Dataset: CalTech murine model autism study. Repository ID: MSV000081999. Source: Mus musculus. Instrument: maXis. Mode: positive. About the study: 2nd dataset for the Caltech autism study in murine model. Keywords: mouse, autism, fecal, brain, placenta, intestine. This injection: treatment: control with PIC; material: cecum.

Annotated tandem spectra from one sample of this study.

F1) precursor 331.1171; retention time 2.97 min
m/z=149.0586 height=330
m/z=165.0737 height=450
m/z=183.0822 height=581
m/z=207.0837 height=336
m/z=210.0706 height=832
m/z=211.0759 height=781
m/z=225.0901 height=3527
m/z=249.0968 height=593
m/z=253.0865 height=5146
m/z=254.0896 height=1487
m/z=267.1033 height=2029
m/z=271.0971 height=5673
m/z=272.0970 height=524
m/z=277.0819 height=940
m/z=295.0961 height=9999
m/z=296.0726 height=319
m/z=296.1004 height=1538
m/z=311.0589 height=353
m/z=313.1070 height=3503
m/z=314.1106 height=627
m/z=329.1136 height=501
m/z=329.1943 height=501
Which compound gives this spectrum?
Ion C18H19O6+, likely [M+H]+ of C18H18O6; structure open.
Peak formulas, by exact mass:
  313.1070 C18H17O5+ (H2O lost)
  295.0961 C18H15O4+ (2 H2O lost)
  271.0971 C16H15O4+ (C2H4O2 lost)
  267.1033 C17H15O3+ (CH2O2 + H2O lost)
  253.0865 C16H13O3+ (C2H6O3 lost)
  225.0901 C15H13O2+
  211.0759 C14H11O2+
Chance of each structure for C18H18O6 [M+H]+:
  0.31 O=C(O)CCc1ccc(O)c(-c2cc(CCC(=O)O)ccc2O)c1
  0.06 CC(=CC(=O)O)c1cc(C(C)=CC(=O)O)cc(C(C)=CC(=O)O)c1
  0.04 CC(=Cc1cc(C=C(C)C(=O)O)cc(C=C(C)C(=O)O)c1)C(=O)O
  0.59 none of these

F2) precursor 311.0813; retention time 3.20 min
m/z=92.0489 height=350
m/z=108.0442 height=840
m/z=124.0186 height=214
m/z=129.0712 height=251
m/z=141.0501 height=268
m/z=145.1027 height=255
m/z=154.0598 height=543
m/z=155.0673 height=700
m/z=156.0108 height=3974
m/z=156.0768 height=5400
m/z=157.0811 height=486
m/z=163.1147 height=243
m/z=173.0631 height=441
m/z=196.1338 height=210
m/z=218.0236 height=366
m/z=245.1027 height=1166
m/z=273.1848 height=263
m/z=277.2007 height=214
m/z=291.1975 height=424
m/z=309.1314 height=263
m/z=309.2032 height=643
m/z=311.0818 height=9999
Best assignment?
Formula C12H14N4O4S, ion [M+H]+. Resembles Sulfadimethoxine (COc1cc(NS(=O)(=O)c2ccc(N)cc2)nc(OC)n1) but not peak for peak; possibly an isomer. Alternative with the same formula: Sulfadoxine (COc1ncnc(NS(=O)(=O)c2ccc(N)cc2)c1OC). Compound class: Benzenoids / Benzene and substituted derivatives.
Peak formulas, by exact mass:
  311.0818 C12H15N4O4S+ precursor
  245.1027 C12H13N4O2+ (H2O2S lost)
  218.0236 C6H8N3O4S+ (C6H7N lost)
  173.0631 C8H13O2S+
  156.0768 C6H10N3O2+
  156.0108 C6H6NO2S+
  154.0598 C6H8N3O2+
  108.0442 C6H6NO+
  92.0489 C6H6N+

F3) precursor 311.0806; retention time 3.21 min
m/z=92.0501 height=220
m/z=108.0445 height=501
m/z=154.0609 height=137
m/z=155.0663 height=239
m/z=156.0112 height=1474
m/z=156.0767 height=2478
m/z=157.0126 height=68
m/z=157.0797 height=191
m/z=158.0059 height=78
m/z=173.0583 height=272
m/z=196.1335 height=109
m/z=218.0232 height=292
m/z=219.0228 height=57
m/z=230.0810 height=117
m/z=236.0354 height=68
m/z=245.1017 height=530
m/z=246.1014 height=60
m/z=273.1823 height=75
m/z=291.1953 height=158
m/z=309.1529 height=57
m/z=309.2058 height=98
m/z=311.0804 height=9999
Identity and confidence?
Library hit: Sulfadimethoxine; C12H14N4O4S; [M+H]+; COc1cc(NS(=O)(=O)c2ccc(N)cc2)nc(OC)n1. The spectrum does not separate it from Sulfadoxine (COc1ncnc(NS(=O)(=O)c2ccc(N)cc2)c1OC).
Peak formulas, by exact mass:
  311.0804 C12H15N4O4S+ precursor
  245.1017 C12H13N4O2+ (H2O2S lost)
  218.0232 C6H8N3O4S+ (C6H7N lost)
  156.0767 C6H10N3O2+
  156.0112 C6H6NO2S+
  154.0609 C6H8N3O2+
  108.0445 C6H6NO+
  92.0501 C6H6N+

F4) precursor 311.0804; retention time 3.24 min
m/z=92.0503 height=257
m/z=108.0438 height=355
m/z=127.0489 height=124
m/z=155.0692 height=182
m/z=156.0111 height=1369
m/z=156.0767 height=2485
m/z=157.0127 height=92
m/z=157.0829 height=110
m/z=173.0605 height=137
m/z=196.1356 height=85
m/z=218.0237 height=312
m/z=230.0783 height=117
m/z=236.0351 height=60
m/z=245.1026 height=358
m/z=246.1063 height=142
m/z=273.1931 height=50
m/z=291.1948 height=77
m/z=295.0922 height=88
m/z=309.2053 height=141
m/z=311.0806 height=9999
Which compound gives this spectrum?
Sulfadimethoxine, C12H14N4O4S, [M+H]+, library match (level 2). SMILES COc1cc(NS(=O)(=O)c2ccc(N)cc2)nc(OC)n1 Could also be Sulfadoxine (COc1ncnc(NS(=O)(=O)c2ccc(N)cc2)c1OC). Belongs to Benzenoids / Benzene and substituted derivatives.
Peak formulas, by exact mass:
  311.0806 C12H15N4O4S+ precursor
  245.1026 C12H13N4O2+ (H2O2S lost)
  218.0237 C6H8N3O4S+ (C6H7N lost)
  156.0767 C6H10N3O2+
  156.0111 C6H6NO2S+
  127.0489 C5H7N2O2+
  108.0438 C6H6NO+
  92.0503 C6H6N+

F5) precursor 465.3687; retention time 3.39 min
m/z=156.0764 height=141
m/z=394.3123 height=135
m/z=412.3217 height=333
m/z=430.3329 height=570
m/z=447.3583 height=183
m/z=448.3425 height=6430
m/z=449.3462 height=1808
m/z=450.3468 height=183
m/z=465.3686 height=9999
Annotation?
Ion C27H49N2O4+, likely [M+H]+ of C27H48N2O4; structure open. Class: Steroids and steroid derivatives.
Peak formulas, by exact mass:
  465.3686 C27H49N2O4+ precursor
  448.3425 C27H46NO4+ (NH3 lost)
  430.3329 C27H44NO3+ (H2O + NH3 lost)
  412.3217 C27H42NO2+ (2 H2O + NH3 lost)
Chance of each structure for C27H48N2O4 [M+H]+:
  0.15 CC(CCC(=O)NCCCN)C1CCC2C3C(O)C(O)C4CC(O)CCC4(C)C3CCC12C (in silico)
  0.04 CC(CCC(=O)NCCCN)C1C(O)CC2C3C(O)CC4CC(O)CCC4(C)C3CCC21C (in silico)
  0.81 none of these

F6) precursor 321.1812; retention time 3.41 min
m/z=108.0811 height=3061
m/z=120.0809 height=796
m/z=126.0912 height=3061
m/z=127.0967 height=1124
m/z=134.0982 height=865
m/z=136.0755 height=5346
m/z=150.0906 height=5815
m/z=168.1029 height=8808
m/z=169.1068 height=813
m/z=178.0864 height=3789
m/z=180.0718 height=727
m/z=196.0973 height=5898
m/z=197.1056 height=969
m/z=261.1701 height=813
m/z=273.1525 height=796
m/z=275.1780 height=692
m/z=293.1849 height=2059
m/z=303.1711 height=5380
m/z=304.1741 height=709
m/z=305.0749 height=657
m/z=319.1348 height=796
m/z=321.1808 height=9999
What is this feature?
Ion C17H25N2O4+, likely [M+H]+ of C17H24N2O4; structure open.
Peak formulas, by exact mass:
  321.1808 C17H25N2O4+ precursor
  303.1711 C17H23N2O3+ (H2O lost)
  293.1849 C16H25N2O3+ (CO lost)
  196.0973 C10H14NO3+
  178.0864 C10H12NO2+
  168.1029 C9H14NO2+
  150.0906 C9H12NO+
  136.0755 C8H10NO+
  126.0912 C7H12NO+
  120.0809 C8H10N+
  108.0811 C7H10N+

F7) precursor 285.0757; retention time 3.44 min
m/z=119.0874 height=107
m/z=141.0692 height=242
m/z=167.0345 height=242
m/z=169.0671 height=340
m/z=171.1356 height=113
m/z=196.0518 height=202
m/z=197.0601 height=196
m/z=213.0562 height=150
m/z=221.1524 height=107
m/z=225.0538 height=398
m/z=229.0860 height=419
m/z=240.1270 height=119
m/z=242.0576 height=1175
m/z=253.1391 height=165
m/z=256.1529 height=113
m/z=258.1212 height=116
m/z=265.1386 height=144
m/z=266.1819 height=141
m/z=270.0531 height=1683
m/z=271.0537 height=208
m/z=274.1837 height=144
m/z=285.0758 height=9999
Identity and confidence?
The ion is C16H13O5+.
Peak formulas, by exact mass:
  285.0758 C16H13O5+ precursor
  229.0860 C14H13O3+ (C2O2 lost)
  225.0538 C14H9O3+ (C2H4O2 lost)
  213.0562 C13H9O3+ (C3H4O2 lost)
  197.0601 C13H9O2+ (C3H4O3 lost)
  167.0345 C8H7O4+
  141.0692 C11H9+
Chance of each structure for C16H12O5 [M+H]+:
  0.06 Prunetin, COc1cc(O)c2c(=O)c(-c3ccc(O)cc3)coc2c1
  0.04 Glycitein, COc1cc2c(=O)c(-c3ccc(O)cc3)coc2cc1O
  0.90 none of these

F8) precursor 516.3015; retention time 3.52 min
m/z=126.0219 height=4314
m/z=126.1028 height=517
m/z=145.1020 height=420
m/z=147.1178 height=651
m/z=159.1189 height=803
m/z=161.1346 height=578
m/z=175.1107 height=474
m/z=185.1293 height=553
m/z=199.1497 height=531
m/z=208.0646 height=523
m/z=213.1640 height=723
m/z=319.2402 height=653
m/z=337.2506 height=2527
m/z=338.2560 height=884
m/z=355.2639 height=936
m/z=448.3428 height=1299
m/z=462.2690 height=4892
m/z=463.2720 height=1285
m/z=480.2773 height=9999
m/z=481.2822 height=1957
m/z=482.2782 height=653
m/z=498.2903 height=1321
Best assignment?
Tentative: taurohyocholic acid (C26H45NO7S, [M+H]+), CC(CCC(=O)NCCS(=O)(=O)O)C1CCC2C3C(O)C(O)C4CC(O)CCC4(C)C3CCC12C, or a close isomer.
Peak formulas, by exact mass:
  480.2773 C26H42NO5S+ (2 H2O lost)
  462.2690 C26H40NO4S+ (3 H2O lost)
  337.2506 C24H33O+
  319.2402 C24H31+
  213.1640 C16H21+
  208.0646 C7H14NO4S+
  175.1107 C12H15O+
  161.1346 C9H21S+
  159.1189 C9H19S+
  147.1178 C11H15+
  145.1020 C11H13+
  126.0219 C2H8NO3S+

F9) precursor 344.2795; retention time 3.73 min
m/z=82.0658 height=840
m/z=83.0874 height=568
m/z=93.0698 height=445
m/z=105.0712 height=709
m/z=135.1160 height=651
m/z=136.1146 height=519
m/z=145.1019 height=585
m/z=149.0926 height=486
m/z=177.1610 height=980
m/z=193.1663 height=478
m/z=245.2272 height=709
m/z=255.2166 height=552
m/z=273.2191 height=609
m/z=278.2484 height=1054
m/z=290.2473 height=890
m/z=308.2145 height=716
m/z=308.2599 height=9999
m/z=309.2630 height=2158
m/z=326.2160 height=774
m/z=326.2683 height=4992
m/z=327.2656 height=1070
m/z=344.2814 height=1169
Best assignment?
The ion is C19H38NO4+.
Peak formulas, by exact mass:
  344.2814 C19H38NO4+ precursor
  326.2683 C19H36NO3+ (H2O lost)
  308.2599 C19H34NO2+ (2 H2O lost)
  290.2473 C19H32NO+ (3 H2O lost)
  278.2484 C18H32NO+ (CH6O3 lost)
  273.2191 C19H29O+ (H9NO3 lost)
  245.2272 C18H29+ (CH9NO4 lost)
  145.1019 C11H13+
  135.1160 C10H15+
  105.0712 C8H9+
  93.0698 C7H9+
  82.0658 C5H8N+

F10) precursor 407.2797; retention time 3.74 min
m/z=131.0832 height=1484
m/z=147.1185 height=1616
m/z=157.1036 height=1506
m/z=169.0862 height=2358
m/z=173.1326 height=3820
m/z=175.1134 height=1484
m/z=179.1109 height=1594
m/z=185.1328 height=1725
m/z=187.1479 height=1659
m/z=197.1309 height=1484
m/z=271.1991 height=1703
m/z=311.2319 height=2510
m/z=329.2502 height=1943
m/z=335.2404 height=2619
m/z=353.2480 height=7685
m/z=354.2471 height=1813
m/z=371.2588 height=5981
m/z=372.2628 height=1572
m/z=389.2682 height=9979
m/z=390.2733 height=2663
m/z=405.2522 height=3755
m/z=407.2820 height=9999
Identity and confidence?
The ion is C24H39O5+.
Peak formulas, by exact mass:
  407.2820 C24H39O5+ precursor
  389.2682 C24H37O4+ (H2O lost)
  371.2588 C24H35O3+ (2 H2O lost)
  353.2480 C24H33O2+ (3 H2O lost)
  197.1309 C15H17+
  187.1479 C14H19+
  185.1328 C14H17+
  173.1326 C13H17+
  169.0862 C9H13O3+

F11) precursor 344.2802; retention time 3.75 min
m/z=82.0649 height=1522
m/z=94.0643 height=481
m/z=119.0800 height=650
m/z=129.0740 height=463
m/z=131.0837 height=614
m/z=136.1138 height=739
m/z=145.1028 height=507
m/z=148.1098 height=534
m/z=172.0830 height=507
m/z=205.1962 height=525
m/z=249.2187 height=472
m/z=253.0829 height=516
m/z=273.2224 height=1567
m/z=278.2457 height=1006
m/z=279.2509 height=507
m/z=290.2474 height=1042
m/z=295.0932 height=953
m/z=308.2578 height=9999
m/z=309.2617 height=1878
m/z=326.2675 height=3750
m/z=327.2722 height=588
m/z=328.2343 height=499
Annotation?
The ion is C19H38NO4+.
Peak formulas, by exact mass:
  326.2675 C19H36NO3+ (H2O lost)
  308.2578 C19H34NO2+ (2 H2O lost)
  290.2474 C19H32NO+ (3 H2O lost)
  278.2457 C18H32NO+ (CH6O3 lost)
  273.2224 C19H29O+ (H9NO3 lost)
  94.0643 C6H8N+
  82.0649 C5H8N+

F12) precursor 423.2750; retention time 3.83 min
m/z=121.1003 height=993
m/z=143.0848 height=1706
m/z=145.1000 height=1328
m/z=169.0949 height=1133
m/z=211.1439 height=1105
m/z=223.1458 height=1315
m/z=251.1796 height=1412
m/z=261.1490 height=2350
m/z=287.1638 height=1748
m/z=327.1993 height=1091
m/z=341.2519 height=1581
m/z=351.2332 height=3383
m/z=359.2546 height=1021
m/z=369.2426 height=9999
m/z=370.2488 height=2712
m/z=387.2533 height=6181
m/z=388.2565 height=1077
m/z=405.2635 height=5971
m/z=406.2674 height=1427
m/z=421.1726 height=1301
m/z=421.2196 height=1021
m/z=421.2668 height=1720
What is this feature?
Ion C24H39O6+, likely [M+H]+ of C24H38O6; structure open. Class: Steroids and steroid derivatives.
Peak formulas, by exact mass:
  405.2635 C24H37O5+ (H2O lost)
  387.2533 C24H35O4+ (2 H2O lost)
  369.2426 C24H33O3+ (3 H2O lost)
  351.2332 C24H31O2+ (H8O4 lost)
  261.1490 C16H21O3+
  145.1000 C11H13+
  143.0848 C11H11+
  121.1003 C9H13+
Chance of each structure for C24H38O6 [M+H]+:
  0.26 CC(CCC(=O)O)C1CCC2C3C(O)CC4CC(O)CCC4(C)C3C(=O)C(O)C12C
  0.05 CC(CCC(=O)O)C1CCC2C3C(O)CC4CC(O)CCC4(C)C3CC(=O)OC12C
  0.69 none of these

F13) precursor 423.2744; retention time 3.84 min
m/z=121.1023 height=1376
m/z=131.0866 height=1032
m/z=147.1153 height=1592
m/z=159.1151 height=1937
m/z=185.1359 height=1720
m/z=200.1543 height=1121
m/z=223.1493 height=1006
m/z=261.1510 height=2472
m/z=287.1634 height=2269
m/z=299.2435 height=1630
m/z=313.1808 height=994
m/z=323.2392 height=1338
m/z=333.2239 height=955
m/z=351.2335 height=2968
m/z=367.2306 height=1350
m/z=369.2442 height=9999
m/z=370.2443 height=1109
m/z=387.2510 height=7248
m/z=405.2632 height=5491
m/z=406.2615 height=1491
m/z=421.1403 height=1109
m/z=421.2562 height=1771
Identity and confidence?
Ion C24H39O6+, likely [M+H]+ of C24H38O6; structure open. Class: Steroids and steroid derivatives.
Peak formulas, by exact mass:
  405.2632 C24H37O5+ (H2O lost)
  387.2510 C24H35O4+ (2 H2O lost)
  369.2442 C24H33O3+ (3 H2O lost)
  351.2335 C24H31O2+ (H8O4 lost)
  333.2239 C24H29O+ (H10O5 lost)
  323.2392 C23H31O+
  223.1493 C17H19+
  131.0866 C10H11+
  121.1023 C9H13+
Chance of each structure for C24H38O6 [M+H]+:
  0.26 CC(CCC(=O)O)C1CCC2C3C(O)CC4CC(O)CCC4(C)C3C(=O)C(O)C12C
  0.05 CC(CCC(=O)O)C1CCC2C3C(O)CC4CC(O)CCC4(C)C3CC(=O)OC12C
  0.69 none of these

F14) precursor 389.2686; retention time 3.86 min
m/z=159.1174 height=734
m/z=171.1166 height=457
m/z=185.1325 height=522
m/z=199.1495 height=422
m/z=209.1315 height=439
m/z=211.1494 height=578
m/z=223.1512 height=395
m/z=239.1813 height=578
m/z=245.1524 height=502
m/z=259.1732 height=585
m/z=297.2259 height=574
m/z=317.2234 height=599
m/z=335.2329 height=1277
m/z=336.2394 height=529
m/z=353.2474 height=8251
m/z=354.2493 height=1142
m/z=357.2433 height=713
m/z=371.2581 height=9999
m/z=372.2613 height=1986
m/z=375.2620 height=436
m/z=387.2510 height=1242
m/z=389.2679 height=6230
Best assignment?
The ion is C24H37O4+.
Peak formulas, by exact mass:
  389.2679 C24H37O4+ precursor
  371.2581 C24H35O3+ (H2O lost)
  357.2433 C23H33O3+ (CH4O lost)
  353.2474 C24H33O2+ (2 H2O lost)
  245.1524 C16H21O2+
  239.1813 C18H23+
  211.1494 C16H19+
  209.1315 C16H17+
  199.1495 C15H19+
  185.1325 C14H17+
  171.1166 C13H15+
  159.1174 C12H15+

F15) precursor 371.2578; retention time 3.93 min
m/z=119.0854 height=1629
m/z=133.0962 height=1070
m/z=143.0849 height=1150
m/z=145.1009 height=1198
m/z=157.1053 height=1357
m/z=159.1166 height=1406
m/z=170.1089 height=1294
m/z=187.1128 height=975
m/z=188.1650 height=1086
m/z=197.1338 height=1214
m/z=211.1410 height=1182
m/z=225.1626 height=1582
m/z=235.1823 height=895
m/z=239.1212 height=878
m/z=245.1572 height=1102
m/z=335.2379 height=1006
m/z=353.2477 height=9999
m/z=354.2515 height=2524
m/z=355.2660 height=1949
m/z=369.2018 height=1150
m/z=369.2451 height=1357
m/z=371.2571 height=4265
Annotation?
The ion is C24H35O3+. Class: Steroids and steroid derivatives.
Peak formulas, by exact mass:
  371.2571 C24H35O3+ precursor
  353.2477 C24H33O2+ (H2O lost)
  335.2379 C24H31O+ (2 H2O lost)
  225.1626 C17H21+
  197.1338 C15H17+
  187.1128 C13H15O+
  159.1166 C12H15+
  145.1009 C11H13+
  143.0849 C11H11+
  119.0854 C9H11+

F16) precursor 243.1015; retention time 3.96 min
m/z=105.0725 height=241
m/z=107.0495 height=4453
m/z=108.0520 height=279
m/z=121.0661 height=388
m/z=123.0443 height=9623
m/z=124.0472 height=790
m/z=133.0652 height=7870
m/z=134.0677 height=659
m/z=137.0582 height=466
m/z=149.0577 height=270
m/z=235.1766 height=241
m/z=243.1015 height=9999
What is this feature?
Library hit: Equol; C15H14O3; [M+H]+; Oc1ccc(C2COc3cc(O)ccc3C2)cc1.
Peak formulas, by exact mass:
  243.1015 C15H15O3+ precursor
  133.0652 C9H9O+
  123.0443 C7H7O2+
  107.0495 C7H7O+ hydroxybenzyl

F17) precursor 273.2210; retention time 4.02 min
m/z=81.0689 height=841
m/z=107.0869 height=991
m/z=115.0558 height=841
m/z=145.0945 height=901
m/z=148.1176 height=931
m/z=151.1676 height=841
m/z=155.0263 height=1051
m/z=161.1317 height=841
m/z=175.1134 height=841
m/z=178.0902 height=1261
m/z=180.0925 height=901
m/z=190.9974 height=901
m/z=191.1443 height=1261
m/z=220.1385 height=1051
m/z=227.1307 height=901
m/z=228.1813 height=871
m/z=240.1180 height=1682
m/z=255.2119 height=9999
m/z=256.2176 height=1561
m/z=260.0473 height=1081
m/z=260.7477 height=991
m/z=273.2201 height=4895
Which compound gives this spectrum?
The ion is C19H29O+.
Peak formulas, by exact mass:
  273.2201 C19H29O+ precursor
  255.2119 C19H27+ (H2O lost)
  191.1443 C13H19O+ (C6H10 lost)
  161.1317 C12H17+
  81.0689 C6H9+
Chance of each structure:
  0.07 5a-Androst-3-en-17-one, CC12CCC3C(CCC4C=CCCC43C)C1CCC2=O as [M+H]+
  0.06 Dihydrotestosterone, CC12CCC3C(CCC4CC(=O)CCC43C)C1CCC2O as [M+H-H2O]+
  0.04 CC12CCC3C(CCC4=CCCCC43C)C1CCC2=O as [M+H]+
  0.03 CC12CCC3C(CC=C4CCCCC43C)C1CCC2=O as [M+H]+
  0.80 none of these

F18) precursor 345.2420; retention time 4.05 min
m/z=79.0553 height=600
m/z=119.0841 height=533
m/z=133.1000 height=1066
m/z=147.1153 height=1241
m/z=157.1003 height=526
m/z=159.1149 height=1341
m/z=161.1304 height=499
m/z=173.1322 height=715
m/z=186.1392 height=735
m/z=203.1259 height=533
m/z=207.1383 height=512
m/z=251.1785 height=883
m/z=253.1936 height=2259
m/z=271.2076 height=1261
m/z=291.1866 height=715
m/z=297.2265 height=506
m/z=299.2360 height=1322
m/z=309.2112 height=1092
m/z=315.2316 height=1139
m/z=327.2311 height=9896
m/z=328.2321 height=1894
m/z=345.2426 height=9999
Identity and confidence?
The ion is C22H33O3+.
Peak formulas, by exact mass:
  345.2426 C22H33O3+ precursor
  327.2311 C22H31O2+ (H2O lost)
  315.2316 C21H31O2+ (CH2O lost)
  299.2360 C21H31O+ (CH2O2 lost)
  271.2076 C19H27O+ (C3H6O2 lost)
  253.1936 C19H25+ (C3H8O3 lost)
  251.1785 C19H23+ (C3H10O3 lost)
  207.1383 C13H19O2+
  173.1322 C13H17+
  157.1003 C12H13+
  133.1000 C10H13+
  79.0553 C6H7+

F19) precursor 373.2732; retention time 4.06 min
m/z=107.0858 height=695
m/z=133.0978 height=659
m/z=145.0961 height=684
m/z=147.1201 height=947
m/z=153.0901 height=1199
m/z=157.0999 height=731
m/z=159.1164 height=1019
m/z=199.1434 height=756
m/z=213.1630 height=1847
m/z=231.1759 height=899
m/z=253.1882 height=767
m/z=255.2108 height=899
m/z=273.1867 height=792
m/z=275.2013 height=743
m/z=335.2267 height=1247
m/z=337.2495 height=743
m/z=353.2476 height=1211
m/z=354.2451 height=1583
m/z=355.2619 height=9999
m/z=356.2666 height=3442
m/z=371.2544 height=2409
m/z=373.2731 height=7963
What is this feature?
The ion is C24H37O3+. Class: Steroids and steroid derivatives.
Peak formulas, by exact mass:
  373.2731 C24H37O3+ precursor
  355.2619 C24H35O2+ (H2O lost)
  275.2013 C18H27O2+ (C6H10O lost)
  273.1867 C18H25O2+
  255.2108 C19H27+
  231.1759 C16H23O+
  213.1630 C16H21+
  159.1164 C12H15+
  157.0999 C12H13+
  153.0901 C9H13O2+
  107.0858 C8H11+

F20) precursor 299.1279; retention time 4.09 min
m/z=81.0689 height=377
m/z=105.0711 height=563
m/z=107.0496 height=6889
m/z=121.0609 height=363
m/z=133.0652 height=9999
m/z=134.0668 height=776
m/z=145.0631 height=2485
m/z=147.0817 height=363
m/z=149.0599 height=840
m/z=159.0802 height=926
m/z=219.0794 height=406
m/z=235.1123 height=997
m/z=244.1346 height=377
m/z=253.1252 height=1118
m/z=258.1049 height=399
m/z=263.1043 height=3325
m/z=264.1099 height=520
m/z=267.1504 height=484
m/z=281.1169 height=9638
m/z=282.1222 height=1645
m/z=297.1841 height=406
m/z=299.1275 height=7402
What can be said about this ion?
C18H18O4, [M+H]+: Enterolactone or an isomer (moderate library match). O=C1OCC(Cc2cccc(O)c2)C1Cc1cccc(O)c1. (Lignans, neolignans and related compounds > Furanoid lignans).
Peak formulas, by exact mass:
  299.1275 C18H19O4+ precursor
  281.1169 C18H17O3+ (H2O lost)
  235.1123 C17H15O+ (CH2O2 + H2O lost)
  159.0802 C11H11O+
  149.0599 C9H9O2+
  133.0652 C9H9O+
  107.0496 C7H7O+
  105.0711 C8H9+

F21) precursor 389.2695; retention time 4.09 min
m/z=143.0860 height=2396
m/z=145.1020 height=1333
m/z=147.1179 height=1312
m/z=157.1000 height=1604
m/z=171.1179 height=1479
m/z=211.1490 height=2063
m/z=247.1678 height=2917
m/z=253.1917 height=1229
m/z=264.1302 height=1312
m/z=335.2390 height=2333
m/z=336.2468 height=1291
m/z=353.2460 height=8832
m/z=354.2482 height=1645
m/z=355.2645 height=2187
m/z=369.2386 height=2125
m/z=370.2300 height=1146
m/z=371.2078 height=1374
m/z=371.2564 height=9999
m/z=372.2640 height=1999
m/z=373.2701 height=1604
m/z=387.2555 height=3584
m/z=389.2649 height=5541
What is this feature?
The ion is C24H37O4+. Class: Steroids and steroid derivatives.
Peak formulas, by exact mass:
  389.2649 C24H37O4+ precursor
  371.2564 C24H35O3+ (H2O lost)
  353.2460 C24H33O2+ (2 H2O lost)
  335.2390 C24H31O+ (3 H2O lost)
  247.1678 C16H23O2+
  211.1490 C16H19+
  171.1179 C13H15+
  157.1000 C12H13+
  147.1179 C11H15+
  145.1020 C11H13+
  143.0860 C11H11+

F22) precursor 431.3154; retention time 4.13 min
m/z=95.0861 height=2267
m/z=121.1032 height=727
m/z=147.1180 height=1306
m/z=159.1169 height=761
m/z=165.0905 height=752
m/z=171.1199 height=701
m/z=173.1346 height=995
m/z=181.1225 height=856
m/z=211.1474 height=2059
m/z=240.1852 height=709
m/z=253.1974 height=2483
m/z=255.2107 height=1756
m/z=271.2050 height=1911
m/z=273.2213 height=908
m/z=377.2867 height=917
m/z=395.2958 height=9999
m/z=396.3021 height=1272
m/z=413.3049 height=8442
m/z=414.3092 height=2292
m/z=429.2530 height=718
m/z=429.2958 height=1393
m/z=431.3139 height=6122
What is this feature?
The ion is C27H43O4+.
Peak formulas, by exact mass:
  431.3139 C27H43O4+ precursor
  413.3049 C27H41O3+ (H2O lost)
  395.2958 C27H39O2+ (2 H2O lost)
  377.2867 C27H37O+ (3 H2O lost)
  273.2213 C19H29O+
  271.2050 C19H27O+
  255.2107 C19H27+
  211.1474 C16H19+
  181.1225 C11H17O2+
  165.0905 C10H13O2+
  159.1169 C12H15+
  147.1180 C11H15+
  95.0861 C7H11+

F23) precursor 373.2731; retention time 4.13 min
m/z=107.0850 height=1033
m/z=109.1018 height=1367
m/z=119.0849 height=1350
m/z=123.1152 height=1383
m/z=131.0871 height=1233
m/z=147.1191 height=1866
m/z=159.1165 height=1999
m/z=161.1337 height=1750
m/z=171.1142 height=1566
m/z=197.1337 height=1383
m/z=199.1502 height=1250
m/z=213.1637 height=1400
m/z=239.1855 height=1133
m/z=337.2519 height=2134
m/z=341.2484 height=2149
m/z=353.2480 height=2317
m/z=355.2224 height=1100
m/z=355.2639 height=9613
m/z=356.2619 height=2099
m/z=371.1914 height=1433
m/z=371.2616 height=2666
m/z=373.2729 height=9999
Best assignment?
The ion is C24H37O3+. Class: Steroids and steroid derivatives.
Peak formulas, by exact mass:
  373.2729 C24H37O3+ precursor
  355.2639 C24H35O2+ (H2O lost)
  341.2484 C23H33O2+ (CH4O lost)
  337.2519 C24H33O+ (2 H2O lost)
  213.1637 C16H21+
  197.1337 C15H17+
  161.1337 C12H17+
  159.1165 C12H15+
  119.0849 C9H11+
  109.1018 C8H13+
  107.0850 C8H11+

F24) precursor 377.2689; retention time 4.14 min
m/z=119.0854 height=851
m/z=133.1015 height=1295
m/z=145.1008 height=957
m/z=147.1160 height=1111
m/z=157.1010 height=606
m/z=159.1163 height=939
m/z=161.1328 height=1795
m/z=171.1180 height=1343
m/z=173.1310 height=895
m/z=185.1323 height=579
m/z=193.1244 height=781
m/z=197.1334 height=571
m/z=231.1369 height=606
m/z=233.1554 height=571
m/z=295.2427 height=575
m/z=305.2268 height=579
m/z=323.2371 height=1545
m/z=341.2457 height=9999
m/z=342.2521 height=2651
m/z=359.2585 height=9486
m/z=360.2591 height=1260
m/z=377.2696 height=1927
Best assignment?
The ion is C23H37O4+. Class: Steroids and steroid derivatives.
Peak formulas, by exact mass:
  377.2696 C23H37O4+ precursor
  359.2585 C23H35O3+ (H2O lost)
  341.2457 C23H33O2+ (2 H2O lost)
  323.2371 C23H31O+ (3 H2O lost)
  305.2268 C23H29+ (H8O4 lost)
  295.2427 C22H31+ (CH6O4 lost)
  233.1554 C15H21O2+
  231.1369 C15H19O2+
  197.1334 C15H17+
  185.1323 C14H17+
  173.1310 C13H17+
  171.1180 C13H15+
  161.1328 C12H17+
  159.1163 C12H15+
  157.1010 C12H13+
  147.1160 C11H15+
  145.1008 C11H13+
  133.1015 C10H13+
  119.0854 C9H11+

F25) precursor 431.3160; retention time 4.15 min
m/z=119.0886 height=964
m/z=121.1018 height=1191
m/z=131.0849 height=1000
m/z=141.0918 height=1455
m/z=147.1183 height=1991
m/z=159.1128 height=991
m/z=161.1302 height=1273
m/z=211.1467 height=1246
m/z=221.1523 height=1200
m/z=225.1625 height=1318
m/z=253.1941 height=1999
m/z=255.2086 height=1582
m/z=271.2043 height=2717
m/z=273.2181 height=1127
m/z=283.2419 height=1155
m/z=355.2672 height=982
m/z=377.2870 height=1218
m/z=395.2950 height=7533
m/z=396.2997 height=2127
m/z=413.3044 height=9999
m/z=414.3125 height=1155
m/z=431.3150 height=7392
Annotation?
The ion is C27H43O4+. Class: Steroids and steroid derivatives.
Peak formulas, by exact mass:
  431.3150 C27H43O4+ precursor
  413.3044 C27H41O3+ (H2O lost)
  395.2950 C27H39O2+ (2 H2O lost)
  283.2419 C21H31+
  271.2043 C19H27O+
  255.2086 C19H27+
  253.1941 C19H25+
  225.1625 C17H21+
  221.1523 C14H21O2+
  211.1467 C16H19+
  141.0918 C8H13O2+
  131.0849 C10H11+
  121.1018 C9H13+
